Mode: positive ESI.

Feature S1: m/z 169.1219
ABUNDANT (> 20 %): [93.0697 [C7H9+ (C3H8O2 lost)]	123.1163 [C9H15+ (CH2O2 lost)]	133.1007 [C10H13+ (2 H2O lost)]	107.0852 [C8H11+ (C2H6O2 lost)]	109.0647 [C7H9O+ (C3H8O lost)]	128.9503	81.0698 [C6H9+ (C4H8O2 lost)]	109.1010 [C8H13+ (C2H4O2 lost)]	95.0854 [C7H11+ (C3H6O2 lost)]	91.0541 [C7H7+ (C3H10O2 lost)]	151.1116 [C10H15O+ (H2O lost)]	151.0388	137.0596	123.0803 [C8H11O+ (C2H6O lost)]]
-> Ion C10H17O2+, likely [M+H]+ of C10H16O2; structure open. Estimated probability 0.95. Elutes at 9.7 min.

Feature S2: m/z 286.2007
ABUNDANT (> 20 %): [233.1534 [C15H21O2+ (2 H2O + NH3 lost)]	109.1010 [C8H13+ (C7H15NO4 lost)]	145.1006 [C11H13+ (C4H15NO4 lost)]	205.1578 [C14H21O+ (CH7NO3 lost)]	251.1636 [C15H23O3+ (H2O + NH3 lost)]	147.1167 [C11H15+ (C4H13NO4 lost)]	253.0852	107.0851 [C8H11+ (C7H17NO4 lost)]	81.0695 [C6H9+]	175.1115 [C12H15O+ (C3H13NO3 lost)]	119.0855 [C9H11+ (C6H17NO4 lost)]	191.1423 [C13H19O+ (C2H9NO3 lost)]	69.0697 [C5H9+]	95.0850 [C7H11+ (C8H17NO4 lost)]]
-> Ion C15H28NO4+, likely [M+NH4]+ of C15H24O4; structure open. Likely class: Prenol lipids. Estimated probability 0.92. Elutes at 9.7 min.

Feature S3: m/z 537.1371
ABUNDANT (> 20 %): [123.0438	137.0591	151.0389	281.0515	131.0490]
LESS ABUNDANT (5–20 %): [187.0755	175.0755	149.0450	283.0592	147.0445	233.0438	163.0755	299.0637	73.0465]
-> Unassigned. Elutes at 9.7 min.

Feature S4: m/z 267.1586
ABUNDANT (> 20 %): [99.0437 [C5H7O2+ (C10H16O2 lost)]	231.1368 [C15H19O2+ (2 H2O lost)]	203.1431 [C14H19O+ (CH2O2 + H2O lost)]	189.1273 [C13H17O+ (C2H6O3 lost)]	107.0853 [C8H11+ (C7H12O4 lost)]	145.1013 [C11H13+ (C4H10O4 lost)]	161.0958 [C11H13O+ (C4H10O3 lost)]	191.1065 [C12H15O2+ (C3H8O2 lost)]	207.1381 [C13H19O2+ (C2H4O2 lost)]	98.9840	133.1010 [C10H13+ (C5H10O4 lost)]	109.1008 [C8H13+ (C7H10O4 lost)]	119.0858 [C9H11+ (C6H12O4 lost)]	95.0854 [C7H11+ (C8H12O4 lost)]]
-> Composition C15H23O4+; not identified further. Estimated probability 1.00. Elutes at 9.7 min.

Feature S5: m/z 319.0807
ABUNDANT (> 20 %): [167.0335 [C8H7O4+ (C8H8O3 lost)]	147.0435 [C9H7O2+ (C7H8O5 lost)]]
LESS ABUNDANT (5–20 %): [123.0437 [C7H7O2+ (C9H8O5 lost)]	165.0542 [C9H9O3+ (C7H6O4 lost)]	277.1762	168.0374]
LOW ABUNDANCE (≤ 5 %): [186.2213	119.0491 [C8H7O+]	279.1936	179.0335 [C9H7O4+ (C7H8O3 lost)]	197.0442]
-> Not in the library, but it fragments like 3`,4,4`,5,7-Pentahydroxyflavan (Oc1cc(O)c2c(c1)OC(c1ccc(O)c(O)c1)CC2O) offset by +27.9949 = +CO. That gives C16H14O7 ([M+H]+). Treat the relationship as a lead only. Elutes at 9.7 min.

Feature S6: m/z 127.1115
ABUNDANT (> 20 %): [109.1011 [C8H13+ (H2O lost)]	81.0697 [C6H9+ (C2H6O lost)]	67.0543 [C5H7+ (C3H8O lost)]	69.0699 [C5H9+ (C3H6O lost)]]
LESS ABUNDANT (5–20 %): [83.0853 [C6H11+ (C2H4O lost)]	79.0541 [C6H7+ (C2H8O lost)]	110.1045	127.1119 [C8H15O+ precursor]]
LOW ABUNDANCE (≤ 5 %): [109.0647	71.0492	109.0278	82.0649	64.9945]
-> Ion C8H15O+, likely [M+H]+ of C8H14O; structure open. Likely class: Organooxygen compounds. Estimated probability 0.94. Elutes at 9.7 min.
Chance of each structure for C8H14O [M+H]+: sulcatone, CC(=O)CCC=C(C)C 25%; 5-Octen-2-one, CCC=CCCC(C)=O 5%; 3,5-dimethylcyclohexanone, CC1CC(=O)CC(C)C1 4%; 5-Methyl-5-hepten-2-one, CC=C(C)CCC(C)=O 3%; none of these 63%

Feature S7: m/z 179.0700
ABUNDANT (> 20 %): [147.0437 [C9H7O2+ (CH4O lost)]	179.0699 [C10H11O3+ precursor]	161.0594 [C10H9O2+ (H2O lost)]	133.0644 [C9H9O+ (CH2O2 lost)]	119.0491 [C8H7O+ (C2H4O2 lost)]]
LESS ABUNDANT (5–20 %): [105.0696 [C8H9+ (C2H2O3 lost)]	56.9650	119.0855	133.1011	161.1323	91.0540 [C7H7+ (C3H4O3 lost)]	55.0179 [C3H3O+ (C7H8O2 lost)]	121.1011	148.0477]
-> [M+H]+ of C10H10O3. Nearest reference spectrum Coniferyl aldehyde, COc1cc(C=CC=O)ccc1O; the fit is partial, so an isomer is as likely. (Phenols). Elutes at 9.8 min.

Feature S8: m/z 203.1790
ABUNDANT (> 20 %): [203.1791 [C15H23+ precursor]	119.0854 [C9H11+ (C6H12 lost)]	147.1165 [C11H15+ (C4H8 lost)]	105.0697 [C8H9+ (C7H14 lost)]	133.1009 [C10H13+ (C5H10 lost)]	95.0853 [C7H11+ (C8H12 lost)]	121.1010 [C9H13+ (C6H10 lost)]	81.0697 [C6H9+ (C9H14 lost)]	139.1116	109.1010 [C8H13+ (C7H10 lost)]]
LESS ABUNDANT (5–20 %): [161.1322 [C12H17+ (C3H6 lost)]	93.0698 [C7H9+ (C8H14 lost)]	107.0853 [C8H11+ (C7H12 lost)]	175.1480 [C13H19+ (C2H4 lost)]]
-> Composition C15H23+; not identified further. Estimated probability 1.00. Elutes at 9.8 min.

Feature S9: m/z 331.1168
ABUNDANT (> 20 %): [253.0853 [C16H13O3+ (C2H6O3 lost)]	225.0903 [C15H13O2+ (C3H6O4 lost)]	161.0593 [C10H9O2+ (C8H10O4 lost)]	137.0595 [C8H9O2+ (C10H10O4 lost)]	221.0591 [C15H9O2+ (C3H10O4 lost)]]
LESS ABUNDANT (5–20 %): [254.0914	285.1112 [C17H17O4+ (CH2O2 lost)]	91.0541 [C7H7+]	313.1069 [C18H17O5+ (H2O lost)]	149.0594 [C9H9O2+ (C9H10O4 lost)]	241.0861 [C15H13O3+ (C3H6O3 lost)]	193.0639 [C14H9O+ (C4H10O5 lost)]	210.0668	281.0802 [C17H13O4+ (CH6O2 lost)]]
-> Ion C18H19O6+, likely [M+H]+ of C18H18O6; structure open. Estimated probability 0.97. Elutes at 9.8 min.
Chance of each structure for C18H18O6 [M+H]+: Ficusal, COc1cc(C2Oc3c(OC)cc(C=O)cc3C2CO)ccc1O 34%; COc1cc(O)cc(C2Oc3c(OC)cc(C=O)cc3C2CO)c1 5%; 3,4-bis(4-hydroxy-3-methoxyphenyl)oxolan-2-one, COc1cc(C2COC(=O)C2c2ccc(O)c(OC)c2)ccc1O 5%; none of these 56%

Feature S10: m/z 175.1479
ABUNDANT (> 20 %): [175.1479 [C13H19+ precursor]	133.1010 [C10H13+ (C3H6 lost)]	119.0854 [C9H11+ (C4H8 lost)]	81.0697 [C6H9+ (C7H10 lost)]]
LESS ABUNDANT (5–20 %): [105.0697 [C8H9+ (C5H10 lost)]	95.0854 [C7H11+ (C6H8 lost)]	107.0854 [C8H11+ (C5H8 lost)]	147.1166 [C11H15+ (C2H4 lost)]]
LOW ABUNDANCE (≤ 5 %): [93.0697 [C7H9+ (C6H10 lost)]	91.0542 [C7H7+ (C6H12 lost)]	134.1042	120.0887	157.1004	79.0539]
-> Composition C13H19+; not identified further. Estimated probability 1.00. Elutes at 9.8 min.

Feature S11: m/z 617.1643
ABUNDANT (> 20 %): [313.0700 [C17H13O6+]	325.0698 [C18H13O6+]]
LESS ABUNDANT (5–20 %): [123.0436 [C7H7O2+]	314.0739]
LOW ABUNDANCE (≤ 5 %): [326.0742]
-> Composition C33H29O12+; not identified further. Estimated probability 0.95. Elutes at 9.8 min.

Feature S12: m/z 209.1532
ABUNDANT (> 20 %): [59.0493 [C3H7O+ (C10H14O lost)]	151.1115 [C10H15O+ (C3H6O lost)]	191.1428 [C13H19O+ (H2O lost)]	133.1011 [C10H13+ (C3H8O2 lost)]	177.0539	84.9596	107.0855 [C8H11+ (C5H10O2 lost)]	149.0599	137.0958 [C9H13O+ (C4H8O lost)]	93.0696 [C7H9+ (C6H12O2 lost)]	135.1164 [C10H15+ (C3H6O2 lost)]	121.0646 [C8H9O+ (C5H12O lost)]	81.0696 [C6H9+ (C7H12O2 lost)]	109.1010 [C8H13+ (C5H8O2 lost)]]
-> Composition C13H21O2+; not identified further. Estimated probability 1.00. Elutes at 9.8 min.

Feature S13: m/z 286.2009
ABUNDANT (> 20 %): [109.1011 [C8H13+ (C7H15NO4 lost)]	233.1533 [C15H21O2+ (2 H2O + NH3 lost)]	145.1008 [C11H13+ (C4H15NO4 lost)]	107.0855 [C8H11+ (C7H17NO4 lost)]	147.1163 [C11H15+ (C4H13NO4 lost)]	205.1584 [C14H21O+ (CH7NO3 lost)]	191.1423 [C13H19O+ (C2H9NO3 lost)]	119.0855 [C9H11+ (C6H17NO4 lost)]	187.1483 [C14H19+ (CH9NO4 lost)]	81.0698 [C6H9+]	99.0439 [C5H7O2+ (C10H21NO2 lost)]	173.1326 [C13H17+ (C2H11NO4 lost)]	93.0698 [C7H9+ (C8H19NO4 lost)]	105.0698 [C8H9+ (C7H19NO4 lost)]]
-> Ion C15H28NO4+, likely [M+NH4]+ of C15H24O4; structure open. Likely class: Prenol lipids. Estimated probability 0.92. Elutes at 9.9 min.

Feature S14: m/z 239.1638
ABUNDANT (> 20 %): [221.1532 [C14H21O2+ (H2O lost)]]
LESS ABUNDANT (5–20 %): [135.1166 [C10H15+ (C4H8O3 lost)]	95.0853 [C7H11+ (C7H12O3 lost)]	81.0697 [C6H9+ (C8H14O3 lost)]	203.1791	107.0853 [C8H11+ (C6H12O3 lost)]	109.1010 [C8H13+ (C6H10O3 lost)]	119.0854 [C9H11+ (C5H12O3 lost)]	147.1164 [C11H15+ (C3H8O3 lost)]	133.1010 [C10H13+ (C4H10O3 lost)]	222.1562	105.0697 [C8H9+ (C6H14O3 lost)]	93.0698 [C7H9+ (C7H14O3 lost)]	105.0332 [C7H5O+ (C7H18O2 lost)]]
-> Ion C14H23O3+, likely [M+H]+ of C14H22O3; structure open. Estimated probability 0.95. Elutes at 9.9 min.

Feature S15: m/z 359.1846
ABUNDANT (> 20 %): [137.0595 [C8H9O2+]	75.0260	151.0754 [C9H11O2+]	133.0648 [C9H9O+]]
LESS ABUNDANT (5–20 %): [177.0911 [C11H13O2+ (C10H14O3 lost)]	117.0731	163.0754 [C10H11O2+ (C11H16O3 lost)]	147.0803 [C10H11O+]]
LOW ABUNDANCE (≤ 5 %): [138.0638	180.1735	95.0854 [C7H11+]	93.0365	179.0711	107.0856]
-> Composition C21H27O5+; not identified further. Estimated probability 1.00. Elutes at 9.9 min.

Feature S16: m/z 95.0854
ABUNDANT (> 20 %): [95.0853 [C7H11+ precursor]	67.0542 [C5H7+ (C2H4 lost)]]
LESS ABUNDANT (5–20 %): [93.0696	55.0543 [C4H7+ (C3H4 lost)]	78.0418	65.0382 [C5H5+ (C2H6 lost)]	89.0613]
-> Composition C7H11+; not identified further. May be an in-source fragment. Estimated probability 1.00. Elutes at 9.9 min.

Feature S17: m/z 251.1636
ABUNDANT (> 20 %): [145.1010 [C11H13+ (C4H10O3 lost)]	233.1530 [C15H21O2+ (H2O lost)]	109.1011 [C8H13+ (C7H10O3 lost)]	251.1635 [C15H23O3+ precursor]	191.1429 [C13H19O+ (C2H4O2 lost)]	107.0854 [C8H11+ (C7H12O3 lost)]	147.1166 [C11H15+ (C4H8O3 lost)]	215.1429 [C15H19O+ (2 H2O lost)]	119.0854 [C9H11+ (C6H12O3 lost)]	133.1010 [C10H13+ (C5H10O3 lost)]	175.1116 [C12H15O+ (C3H8O2 lost)]	105.0698 [C8H9+ (C7H14O3 lost)]	161.1322 [C12H17+ (C3H6O3 lost)]	131.0854 [C10H11+ (C5H12O3 lost)]]
-> Ion C15H23O3+, likely [M+H]+ of C15H22O3; structure open. Estimated probability 0.84. Elutes at 9.9 min.

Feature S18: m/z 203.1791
ABUNDANT (> 20 %): [203.1790 [C15H23+ precursor]	147.1166 [C11H15+ (C4H8 lost)]	105.0697 [C8H9+ (C7H14 lost)]	119.0854 [C9H11+ (C6H12 lost)]	133.1010 [C10H13+ (C5H10 lost)]	95.0854 [C7H11+ (C8H12 lost)]	109.1010 [C8H13+ (C7H10 lost)]	81.0698 [C6H9+ (C9H14 lost)]]
LESS ABUNDANT (5–20 %): [161.1322 [C12H17+ (C3H6 lost)]	121.1010 [C9H13+ (C6H10 lost)]	107.0853 [C8H11+ (C7H12 lost)]	123.1166 [C9H15+ (C6H8 lost)]	145.1010 [C11H13+ (C4H10 lost)]	93.0697 [C7H9+ (C8H14 lost)]]
-> Composition C15H23+; not identified further. Estimated probability 1.00. Elutes at 10.0 min.

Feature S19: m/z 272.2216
ABUNDANT (> 20 %): [201.1635 [C15H21+ (H9NO3 lost)]	145.1008 [C11H13+ (C4H17NO3 lost)]	219.1738 [C15H23O+ (2 H2O + NH3 lost)]	133.1009 [C10H13+ (C5H17NO3 lost)]	109.1011 [C8H13+ (C7H17NO3 lost)]	159.1167 [C12H15+ (C3H15NO3 lost)]	119.0854 [C9H11+ (C6H19NO3 lost)]	93.0697 [C7H9+ (C8H21NO3 lost)]	161.1322 [C12H17+ (C3H13NO3 lost)]	95.0854 [C7H11+ (C8H19NO3 lost)]	105.0697 [C8H9+ (C7H21NO3 lost)]	81.0697 [C6H9+ (C9H21NO3 lost)]	107.0853 [C8H11+ (C7H19NO3 lost)]	127.1117 [C8H15O+ (C7H15NO2 lost)]]
-> Ion C15H30NO3+, likely [M+NH4]+ of C15H26O3; structure open. Estimated probability 0.98. Elutes at 10.0 min.

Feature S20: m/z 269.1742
ABUNDANT (> 20 %): [175.1478 [C13H19+ (C2H6O4 lost)]	157.1009 [C12H13+ (C3H12O4 lost)]	217.1582	235.1687	109.1010 [C8H13+ (C7H12O4 lost)]	133.1009 [C10H13+ (C5H12O4 lost)]	119.0853 [C9H11+ (C6H14O4 lost)]	81.0698 [C6H9+ (C9H16O4 lost)]	199.1477]
LESS ABUNDANT (5–20 %): [147.1166 [C11H15+ (C4H10O4 lost)]	107.0853 [C8H11+ (C7H14O4 lost)]	189.1633 [C14H21+ (CH4O4 lost)]	105.0697 [C8H9+ (C7H16O4 lost)]	159.1166 [C12H15+ (C3H10O4 lost)]]
-> Composition C15H25O4+; not identified further. Estimated probability 0.97. Elutes at 10.0 min.

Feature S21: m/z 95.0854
ABUNDANT (> 20 %): [95.0854 [C7H11+ precursor]	67.0542 [C5H7+ (C2H4 lost)]]
LESS ABUNDANT (5–20 %): [55.0543 [C4H7+ (C3H4 lost)]	93.0698]
LOW ABUNDANCE (≤ 5 %): [65.0385	91.0545	53.9265	83.0977]
-> Composition C7H11+; not identified further. Estimated probability 1.00. Elutes at 10.1 min.

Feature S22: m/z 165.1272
ABUNDANT (> 20 %): [73.0647 [C4H9O+ (C7H8 lost)]	165.1271 [C11H17O+ precursor]	59.0493 [C3H7O+ (C8H10 lost)]	147.1166 [C11H15+ (H2O lost)]	95.0853 [C7H11+ (C4H6O lost)]	81.0696 [C6H9+ (C5H8O lost)]]
LESS ABUNDANT (5–20 %): [107.0852 [C8H11+ (C3H6O lost)]	105.0696 [C8H9+ (C3H8O lost)]	124.9559	109.1009 [C8H13+ (C3H4O lost)]	108.0887	121.1007 [C9H13+ (C2H4O lost)]	142.9664	147.0806]
-> Composition C11H17O+; not identified further. Estimated probability 1.00. Elutes at 10.1 min.

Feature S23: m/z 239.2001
ABUNDANT (> 20 %): [203.1792 [C15H23+ (2 H2O lost)]	95.0854 [C7H11+ (C8H16O2 lost)]	147.1166	81.0697 [C6H9+ (C9H18O2 lost)]	107.0853 [C8H11+ (C7H16O2 lost)]	109.1010 [C8H13+ (C7H14O2 lost)]	119.0854 [C9H11+ (C6H16O2 lost)]	123.1166 [C9H15+ (C6H12O2 lost)]	149.1323 [C11H17+ (C4H10O2 lost)]	221.1895 [C15H25O+ (H2O lost)]	133.1010	125.0959 [C8H13O+ (C7H14O lost)]	105.0697 [C8H9+ (C7H18O2 lost)]	221.1540]
-> Ion C15H27O2+, likely [M+H]+ of C15H26O2; structure open. Likely class: Prenol lipids. Estimated probability 0.94. Elutes at 10.1 min.

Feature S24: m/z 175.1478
ABUNDANT (> 20 %): [175.1479 [C13H19+ precursor]	133.1010 [C10H13+ (C3H6 lost)]	119.0853 [C9H11+ (C4H8 lost)]	105.0697 [C8H9+ (C5H10 lost)]]
LESS ABUNDANT (5–20 %): [81.0697 [C6H9+ (C7H10 lost)]	95.0854 [C7H11+ (C6H8 lost)]	147.1167 [C11H15+ (C2H4 lost)]	73.0646	157.1011	131.0852 [C10H11+ (C3H8 lost)]	107.0852 [C8H11+ (C5H8 lost)]	91.0539 [C7H7+ (C6H12 lost)]	93.0697 [C7H9+ (C6H10 lost)]]
LOW ABUNDANCE (≤ 5 %): [69.0696 [C5H9+ (C8H10 lost)]]
-> Composition C13H19+; not identified further. Estimated probability 1.00. Elutes at 10.2 min.
Chance of each structure for C13H20O [M+H-H2O]+: 2,5,5-trimethyl-1,3,6,7-tetrahydronaphthalen-2-ol, CC1(O)CC=C2C(=CCCC2(C)C)C1 12%; CC1=CC2=CC(O)CC(C)(C)C2CC1 (in silico) 3%; none of these 85%

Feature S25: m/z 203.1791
ABUNDANT (> 20 %): [203.1791 [C15H23+ precursor]	147.1166 [C11H15+ (C4H8 lost)]	105.0697 [C8H9+ (C7H14 lost)]	119.0854 [C9H11+ (C6H12 lost)]	133.1010 [C10H13+ (C5H10 lost)]	95.0854 [C7H11+ (C8H12 lost)]	109.1010 [C8H13+ (C7H10 lost)]	81.0697 [C6H9+ (C9H14 lost)]]
LESS ABUNDANT (5–20 %): [161.1322 [C12H17+ (C3H6 lost)]	121.1009 [C9H13+ (C6H10 lost)]	107.0853 [C8H11+ (C7H12 lost)]	123.1165 [C9H15+ (C6H8 lost)]	93.0698 [C7H9+ (C8H14 lost)]	175.1479 [C13H19+ (C2H4 lost)]]
-> Composition C15H23+; not identified further. Estimated probability 1.00. Elutes at 10.2 min.

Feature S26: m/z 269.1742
ABUNDANT (> 20 %): [111.0438 [C6H7O2+ (C9H18O2 lost)]	109.1011 [C8H13+ (C7H12O4 lost)]	147.1164 [C11H15+ (C4H10O4 lost)]	107.0854 [C8H11+ (C7H14O4 lost)]	217.1583	251.1642 [C15H23O3+ (H2O lost)]	233.1532 [C15H21O2+ (2 H2O lost)]	205.1582 [C14H21O+ (CH2O2 + H2O lost)]	235.1685	145.1010 [C11H13+ (C4H12O4 lost)]	105.0697 [C8H9+ (C7H16O4 lost)]	175.1478 [C13H19+ (C2H6O4 lost)]	119.0852 [C9H11+ (C6H14O4 lost)]	93.0696 [C7H9+ (C8H16O4 lost)]]
-> Composition C15H25O4+; not identified further. Estimated probability 1.00. Elutes at 10.2 min.

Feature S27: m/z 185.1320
ABUNDANT (> 20 %): [185.1322 [C14H17+ precursor]	143.0853 [C11H11+ (C3H6 lost)]	129.0697 [C10H9+ (C4H8 lost)]	167.0990]
LESS ABUNDANT (5–20 %): [128.0619 [C10H8+•]	157.1014 [C12H13+ (C2H4 lost)]	143.0630	105.0695 [C8H9+ (C6H8 lost)]	117.0695 [C9H9+ (C5H8 lost)]	107.0853 [C8H11+ (C6H6 lost)]	81.0695 [C6H9+ (C8H8 lost)]	103.9553	142.0773 [C11H10+•]	93.0694 [C7H9+ (C7H8 lost)]]
-> Composition C14H17+; not identified further. Estimated probability 1.00. Elutes at 10.2 min.

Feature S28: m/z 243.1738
ABUNDANT (> 20 %): [243.1738 [C17H23O+ precursor]	131.0852 [C10H11+ (C7H12O lost)]	113.0595]
LESS ABUNDANT (5–20 %): [85.1011 [C6H13+ (C11H10O lost)]	91.0542 [C7H7+ (C10H16O lost)]	95.0853 [C7H11+ (C10H12O lost)]	145.1011 [C11H13+ (C6H10O lost)]	105.0698 [C8H9+ (C9H14O lost)]	117.0697 [C9H9+ (C8H14O lost)]	159.1166 [C12H15+ (C5H8O lost)]	173.0957 [C12H13O+ (C5H10 lost)]	159.0805 [C11H11O+ (C6H12 lost)]	119.0850 [C9H11+ (C8H12O lost)]	57.0700 [C4H9+ (C13H14O lost)]]
-> Composition C17H23O+; not identified further. Estimated probability 0.99. Elutes at 10.3 min.

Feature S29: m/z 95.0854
ABUNDANT (> 20 %): [95.0853 [C7H11+ precursor]	67.0542 [C5H7+ (C2H4 lost)]]
LESS ABUNDANT (5–20 %): [93.0699	55.0544 [C4H7+ (C3H4 lost)]]
LOW ABUNDANCE (≤ 5 %): [65.0386 [C5H5+ (C2H6 lost)]	53.9974	77.0384	68.0575]
-> Composition C7H11+; not identified further. Estimated probability 1.00. Elutes at 10.3 min.

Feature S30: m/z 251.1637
ABUNDANT (> 20 %): [109.1010 [C8H13+ (C7H10O3 lost)]	251.1634 [C15H23O3+ precursor]	191.1427 [C13H19O+ (C2H4O2 lost)]	233.1529 [C15H21O2+ (H2O lost)]	147.1166 [C11H15+ (C4H8O3 lost)]	145.1009 [C11H13+ (C4H10O3 lost)]	205.1583 [C14H21O+ (CH2O2 lost)]	175.1116 [C12H15O+ (C3H8O2 lost)]	133.1010 [C10H13+ (C5H10O3 lost)]	215.1427 [C15H19O+ (2 H2O lost)]	187.1475 [C14H19+ (CH2O2 + H2O lost)]	131.0853 [C10H11+ (C5H12O3 lost)]	105.0697 [C8H9+ (C7H14O3 lost)]	149.0957 [C10H13O+ (C5H10O2 lost)]]
-> Composition C15H23O3+; not identified further. Estimated probability 1.00. Co-elutes with S26, which gives this ion as a fragment: possibly formed in the source. Elutes at 10.3 min.

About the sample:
Organisms in the study include: Aspergillaceae sp., Meruliaceae sp.
Mass spectrometer: Q Exactive Plus
Preparation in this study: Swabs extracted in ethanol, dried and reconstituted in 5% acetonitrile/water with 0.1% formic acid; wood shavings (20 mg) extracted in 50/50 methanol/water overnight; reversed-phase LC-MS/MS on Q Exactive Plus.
Extract: 50/50 methanol/water
Material: unwetted wood shavings
Dataset: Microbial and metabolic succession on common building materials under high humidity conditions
